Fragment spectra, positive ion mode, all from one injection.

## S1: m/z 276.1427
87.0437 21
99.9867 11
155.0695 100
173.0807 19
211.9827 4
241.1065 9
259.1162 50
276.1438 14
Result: Composition C12H22NO6+; not identified further. Estimated probability 1.00. RT 6.8 min.
Peak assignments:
276.1438 C12H22NO6+ precursor
259.1162 C12H19O6+ loss of NH3
241.1065 C12H17O5+ loss of H2O + NH3
173.0807 C8H13O4+
155.0695 C8H11O3+
87.0437 C4H7O2+

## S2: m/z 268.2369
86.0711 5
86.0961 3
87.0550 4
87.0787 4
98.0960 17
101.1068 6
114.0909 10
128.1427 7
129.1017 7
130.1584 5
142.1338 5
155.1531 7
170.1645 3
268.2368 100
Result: Level 4: C15H30N3O+. RT 7.6 min.
Peak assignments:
268.2368 C15H30N3O+ precursor
170.1645 C9H20N3+ loss of C6H10O
155.1531 C9H19N2+
142.1338 C7H16N3+
130.1584 C8H20N+
129.1017 C6H13N2O+
128.1427 C8H18N+
114.0909 C6H12NO+
101.1068 C5H13N2+
98.0960 C6H12N+
87.0550 C3H7N2O+
86.0961 C5H12N+
86.0711 C3H8N3+

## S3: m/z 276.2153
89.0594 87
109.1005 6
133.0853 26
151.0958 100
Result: Best ion formula, uncertain: C14H30NO4+. Estimated probability 0.83. RT 8.1 min.
Peak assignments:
151.0958 C6H15O4+
109.1005 C8H13+

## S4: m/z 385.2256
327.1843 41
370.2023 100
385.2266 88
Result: Composition C26H29N2O+; not identified further. Estimated probability 0.98. RT 8.1 min.
Peak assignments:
385.2266 C26H29N2O+ precursor
370.2023 C25H26N2O+•
327.1843 C23H23N2+ loss of C3H6O

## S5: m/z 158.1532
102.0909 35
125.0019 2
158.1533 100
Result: C9H20NO+; most likely C9H19NO as [M+H]+. No structure assigned. Estimated probability 0.92. RT 8.2 min.
Peak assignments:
158.1533 C9H20NO+ precursor
102.0909 C5H12NO+ loss of C4H8

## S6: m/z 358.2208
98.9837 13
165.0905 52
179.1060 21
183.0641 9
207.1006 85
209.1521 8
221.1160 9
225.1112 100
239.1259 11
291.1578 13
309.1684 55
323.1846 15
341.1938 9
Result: C18H32NO6+; most likely C18H28O6 as [M+NH4]+. No structure assigned. Estimated probability 0.98. RT 9.3 min.
Peak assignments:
341.1938 C18H29O6+ loss of NH3
323.1846 C18H27O5+ loss of H2O + NH3
309.1684 C17H25O5+ loss of CH7NO
291.1578 C17H23O4+ loss of CH9NO2
239.1259 C13H19O4+
225.1112 C12H17O4+
209.1521 C13H21O2+
183.0641 C9H11O4+
179.1060 C11H15O2+
165.0905 C10H13O2+

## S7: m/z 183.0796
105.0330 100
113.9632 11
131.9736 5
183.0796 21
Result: Benzophenone, O=C(c1ccccc1)c1ccccc1; C13H10O, [M+H]+. No standard was run. Likely class: Benzene and substituted derivatives. Estimated probability 0.93. RT 9.6 min.
Ranked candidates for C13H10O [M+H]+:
0.93 Benzophenone, O=C(c1ccccc1)c1ccccc1
0.07 something else
Peak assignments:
183.0796 C13H11O+ precursor
105.0330 C7H5O+ benzoyl

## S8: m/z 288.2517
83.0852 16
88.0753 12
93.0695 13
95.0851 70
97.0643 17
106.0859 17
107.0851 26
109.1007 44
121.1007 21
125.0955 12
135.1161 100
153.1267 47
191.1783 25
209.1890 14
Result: Composition C16H34NO3+; not identified further. Estimated probability 0.95. RT 9.6 min.
Peak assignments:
209.1890 C14H25O+ loss of C2H9NO2
191.1783 C14H23+ loss of C2H11NO3
153.1267 C10H17O+
135.1161 C10H15+
125.0955 C8H13O+
121.1007 C9H13+
109.1007 C8H13+
107.0851 C8H11+
97.0643 C6H9O+
95.0851 C7H11+
93.0695 C7H9+
83.0852 C6H11+

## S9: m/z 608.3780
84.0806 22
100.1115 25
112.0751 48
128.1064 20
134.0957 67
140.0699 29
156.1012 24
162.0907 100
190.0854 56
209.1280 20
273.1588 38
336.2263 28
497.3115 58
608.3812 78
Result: C34H50N5O5+; most likely C34H49N5O5 as [M+H]+. No structure assigned. Estimated probability 0.95. RT 9.7 min.
Peak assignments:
608.3812 C34H50N5O5+ precursor
336.2263 C18H30N3O3+
273.1588 C16H21N2O2+
209.1280 C11H17N2O2+
190.0854 C11H12NO2+
162.0907 C10H12NO+
156.1012 C8H14NO2+
140.0699 C7H10NO2+
134.0957 C9H12N+
128.1064 C7H14NO+
112.0751 C6H10NO+
100.1115 C6H14N+
84.0806 C5H10N+

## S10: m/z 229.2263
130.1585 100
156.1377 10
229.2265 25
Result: C13H29N2O+; most likely C13H28N2O as [M+H]+. No structure assigned. Estimated probability 0.99. RT 9.9 min.
Ranked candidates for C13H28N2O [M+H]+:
0.28 1,1,3-tributylurea, CCCCNC(=O)N(CCCC)CCCC
0.72 something else
Peak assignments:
229.2265 C13H29N2O+ precursor
156.1377 C9H18NO+ loss of C4H11N
130.1585 C8H20N+ loss of C5H9NO

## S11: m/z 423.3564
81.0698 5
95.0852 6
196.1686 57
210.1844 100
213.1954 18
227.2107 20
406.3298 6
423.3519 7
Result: Composition C25H47N2O3+; not identified further. Estimated probability 0.95. RT 10.0 min.
Peak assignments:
423.3519 C25H47N2O3+ precursor
406.3298 C25H44NO3+ loss of NH3
227.2107 C13H27N2O+
213.1954 C12H25N2O+
210.1844 C13H24NO+
196.1686 C12H22NO+
95.0852 C7H11+
81.0698 C6H9+

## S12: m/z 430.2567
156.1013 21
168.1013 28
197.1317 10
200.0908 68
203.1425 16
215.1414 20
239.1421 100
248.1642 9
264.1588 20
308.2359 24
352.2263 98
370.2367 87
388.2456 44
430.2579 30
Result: Composition C25H36NO5+; not identified further. Estimated probability 1.00. RT 10.0 min.
Peak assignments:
430.2579 C25H36NO5+ precursor
388.2456 C23H34NO4+ loss of C2H2O
370.2367 C23H32NO3+ loss of C2H4O2
352.2263 C23H30NO2+ loss of C2H6O3
308.2359 C22H30N+
264.1588 C15H22NO3+
248.1642 C15H22NO2+
239.1421 C17H19O+
215.1414 C15H19O+
203.1425 C14H19O+
200.0908 C9H14NO4+
197.1317 C15H17+
168.1013 C9H14NO2+
156.1013 C8H14NO2+

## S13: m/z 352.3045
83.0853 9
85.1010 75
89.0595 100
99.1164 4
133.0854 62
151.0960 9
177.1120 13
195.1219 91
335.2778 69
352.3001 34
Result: C18H42NO5+; most likely C18H38O5 as [M+NH4]+. No structure assigned. Estimated probability 0.99. RT 10.1 min.
Ranked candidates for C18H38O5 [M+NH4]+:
0.37 2-[2-[2-(2-decoxyethoxy)ethoxy]ethoxy]ethanol, CCCCCCCCCCOCCOCCOCCOCCO
0.05 2-[2-[2-[2-(8-methylnonoxy)ethoxy]ethoxy]ethoxy]ethanol, CC(C)CCCCCCCOCCOCCOCCOCCO
0.58 something else
Peak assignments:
335.2778 C18H39O5+ loss of NH3
195.1219 C8H19O5+
151.0960 C6H15O4+
99.1164 C7H15+
85.1010 C6H13+
83.0853 C6H11+

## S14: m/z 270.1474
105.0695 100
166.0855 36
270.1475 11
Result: C17H20NO2+; most likely C17H19NO2 as [M+H]+. No structure assigned. Estimated probability 0.93. RT 10.2 min.
Peak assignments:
270.1475 C17H20NO2+ precursor
166.0855 C9H12NO2+
105.0695 C8H9+

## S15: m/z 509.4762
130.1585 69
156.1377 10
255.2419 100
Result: Composition C30H61N4O2+; not identified further. Estimated probability 0.98. RT 10.3 min.
Peak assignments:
255.2419 C15H31N2O+
156.1377 C9H18NO+
130.1585 C8H20N+

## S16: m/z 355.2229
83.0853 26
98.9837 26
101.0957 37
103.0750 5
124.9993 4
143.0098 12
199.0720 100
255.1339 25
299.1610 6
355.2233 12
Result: C16H36O6P+; most likely C16H35O6P as [M+H]+. No structure assigned. Likely class: Organic phosphoric acids and derivatives. Estimated probability 0.99. RT 10.3 min.
Ranked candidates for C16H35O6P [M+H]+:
0.22 CCCCOCCOP(=O)(OCCCC)OCCOCCCC (in silico)
0.78 something else
Peak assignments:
355.2233 C16H36O6P+ precursor
299.1610 C12H28O6P+ loss of C4H8
255.1339 C10H24O5P+
199.0720 C6H16O5P+
143.0098 C2H8O5P+
124.9993 C2H6O4P+
103.0750 C5H11O2+
101.0957 C6H13O+
98.9837 H4O4P+
83.0853 C6H11+

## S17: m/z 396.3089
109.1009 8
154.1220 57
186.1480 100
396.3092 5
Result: Composition C23H42NO4+; not identified further. Estimated probability 0.92. RT 10.4 min.
Peak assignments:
396.3092 C23H42NO4+ precursor
186.1480 C10H20NO2+
154.1220 C9H16NO+
109.1009 C8H13+

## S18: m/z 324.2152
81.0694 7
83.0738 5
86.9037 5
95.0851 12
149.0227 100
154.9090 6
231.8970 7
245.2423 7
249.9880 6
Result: Composition C18H30NO4+; not identified further. Estimated probability 0.99. RT 10.6 min.
Peak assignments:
149.0227 C8H5O3+
95.0851 C7H11+
81.0694 C6H9+

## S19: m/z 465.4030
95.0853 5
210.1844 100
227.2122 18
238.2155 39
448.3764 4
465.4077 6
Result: Best ion formula, uncertain: C28H53N2O3+. Estimated probability 0.90. RT 10.6 min.
Peak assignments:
465.4077 C28H53N2O3+ precursor
448.3764 C28H50NO3+ loss of NH3
238.2155 C15H28NO+
210.1844 C13H24NO+
95.0853 C7H11+

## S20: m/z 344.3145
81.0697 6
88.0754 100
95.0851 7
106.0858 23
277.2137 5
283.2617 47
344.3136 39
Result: Level 3: related to the [M+H]+ ion of GABA-C16:0, CCCCCCCCCCCCCCCC(=O)NCCCC(=O)O, with +H2 (+2.0157 Da). Likely C20H41NO3, observed as [M+H]+. The formula is firmer than the structure. RT 10.6 min.
Peak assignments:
344.3136 C20H42NO3+ precursor
106.0858 C4H12NO2+
95.0851 C7H11+
88.0754 C4H10NO+
81.0697 C6H9+

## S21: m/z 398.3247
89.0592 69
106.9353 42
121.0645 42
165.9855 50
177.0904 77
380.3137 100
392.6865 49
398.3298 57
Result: Composition C23H44NO4+; not identified further. Estimated probability 0.91. RT 10.7 min.
Peak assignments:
380.3137 C23H42NO3+ loss of H2O
177.0904 C11H13O2+
121.0645 C8H9O+

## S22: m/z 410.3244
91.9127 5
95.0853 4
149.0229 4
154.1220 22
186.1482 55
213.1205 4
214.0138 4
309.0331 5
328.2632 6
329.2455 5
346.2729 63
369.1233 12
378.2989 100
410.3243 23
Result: C24H44NO4+; most likely C24H43NO4 as [M+H]+. No structure assigned. Estimated probability 0.93. RT 10.7 min.
Peak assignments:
410.3243 C24H44NO4+ precursor
378.2989 C23H40NO3+ loss of CH4O
346.2729 C22H36NO2+ loss of C2H8O2
329.2455 C22H33O2+ loss of C2H11NO2
328.2632 C22H34NO+ loss of C2H10O3
186.1482 C10H20NO2+
154.1220 C9H16NO+
149.0229 C8H5O3+
95.0853 C7H11+

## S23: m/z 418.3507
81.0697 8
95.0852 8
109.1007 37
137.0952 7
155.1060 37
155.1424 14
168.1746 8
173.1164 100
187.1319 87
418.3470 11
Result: Best ion formula, uncertain: C23H48NO5+. Estimated probability 0.51. RT 10.8 min.
Peak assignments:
418.3470 C23H48NO5+ precursor
187.1319 C10H19O3+
173.1164 C9H17O3+
168.1746 C11H22N+
155.1424 C10H19O+
155.1060 C9H15O2+
137.0952 C9H13O+
109.1007 C8H13+
95.0852 C7H11+
81.0697 C6H9+

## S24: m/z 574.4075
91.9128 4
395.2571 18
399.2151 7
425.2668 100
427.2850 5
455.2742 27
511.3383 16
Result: Unknown. RT 11.1 min.

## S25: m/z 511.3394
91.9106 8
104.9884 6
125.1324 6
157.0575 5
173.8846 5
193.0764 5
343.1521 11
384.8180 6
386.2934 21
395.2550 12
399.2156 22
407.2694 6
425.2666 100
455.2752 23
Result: Composition C32H47O5+; not identified further. Estimated probability 0.96. RT 11.1 min.
Peak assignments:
455.2752 C28H39O5+ loss of C4H8
425.2666 C27H37O4+ loss of C5H10O
399.2156 C24H31O5+
395.2550 C26H35O3+
343.1521 C20H23O5+
125.1324 C9H17+

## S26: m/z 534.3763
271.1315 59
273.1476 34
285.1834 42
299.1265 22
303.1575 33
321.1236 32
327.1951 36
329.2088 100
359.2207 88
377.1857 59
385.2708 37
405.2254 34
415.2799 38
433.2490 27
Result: C31H52NO6+; most likely C31H48O6 as [M+NH4]+. No structure assigned. Estimated probability 0.92. RT 11.4 min.
Peak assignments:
405.2254 C23H33O6+
385.2708 C25H37O3+
359.2207 C22H31O4+
329.2088 C21H29O3+
303.1575 C18H23O4+
285.1834 C19H25O2+
273.1476 C17H21O3+
271.1315 C17H19O3+

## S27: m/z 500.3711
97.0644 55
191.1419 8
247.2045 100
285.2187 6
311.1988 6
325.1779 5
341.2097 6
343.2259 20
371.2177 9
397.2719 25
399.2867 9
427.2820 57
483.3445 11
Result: Composition C31H50NO4+; not identified further. Estimated probability 0.97. RT 11.4 min.
Peak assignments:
483.3445 C31H47O4+ loss of NH3
427.2820 C27H39O4+ loss of C4H11N
399.2867 C26H39O3+
397.2719 C26H37O3+
343.2259 C22H31O3+
341.2097 C22H29O3+
311.1988 C21H27O2+
247.2045 C17H27O+
191.1419 C13H19O+
97.0644 C6H9O+

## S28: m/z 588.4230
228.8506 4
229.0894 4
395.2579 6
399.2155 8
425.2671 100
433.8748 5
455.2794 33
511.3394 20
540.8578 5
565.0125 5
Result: Not annotated. RT 11.6 min.

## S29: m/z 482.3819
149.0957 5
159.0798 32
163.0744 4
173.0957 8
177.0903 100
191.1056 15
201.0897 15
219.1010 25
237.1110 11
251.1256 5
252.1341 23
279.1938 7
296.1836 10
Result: Formula only (level 4): ion C28H52NO5+; adduct uncertain. RT 11.6 min.
Peak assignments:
296.1836 C16H26NO4+
279.1938 C17H27O3+
252.1341 C14H20O4+•
251.1256 C14H19O4+
237.1110 C13H17O4+
219.1010 C13H15O3+
201.0897 C13H13O2+
191.1056 C12H15O2+
177.0903 C11H13O2+
173.0957 C12H13O+
163.0744 C10H11O2+
159.0798 C11H11O+
149.0957 C10H13O+

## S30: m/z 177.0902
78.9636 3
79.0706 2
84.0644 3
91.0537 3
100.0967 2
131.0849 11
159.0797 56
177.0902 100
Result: Composition C11H13O2+; not identified further. Estimated probability 1.00. RT 11.7 min.
Peak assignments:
177.0902 C11H13O2+ precursor
159.0797 C11H11O+ loss of H2O
131.0849 C10H11+ loss of CH2O2
91.0537 C7H7+ loss of C4H6O2

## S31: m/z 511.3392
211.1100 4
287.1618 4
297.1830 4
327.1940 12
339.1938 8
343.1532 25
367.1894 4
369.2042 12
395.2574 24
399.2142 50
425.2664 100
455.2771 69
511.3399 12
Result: Composition C32H47O5+; not identified further. Estimated probability 0.96. RT 11.9 min.
Peak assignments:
511.3399 C32H47O5+ precursor
455.2771 C28H39O5+ loss of C4H8
425.2664 C27H37O4+ loss of C5H10O
399.2142 C24H31O5+
395.2574 C26H35O3+
369.2042 C23H29O4+
367.1894 C23H27O4+
343.1532 C20H23O5+
339.1938 C22H27O3+
327.1940 C21H27O3+
297.1830 C20H25O2+
287.1618 C18H23O3+
211.1100 C15H15O+

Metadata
Source given for the study: environmental samples
Acquired on: Q Exactive
Preparation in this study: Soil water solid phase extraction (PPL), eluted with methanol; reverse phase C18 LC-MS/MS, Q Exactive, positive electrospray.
Sample metadata: material: soil dissolved organic matter; extract: solid phase extraction (PPL), methanol; setting: Amazon rain-forest soil; method: C18 reverse phase, positive mode, Q Exactive
Dataset: Soil DOM
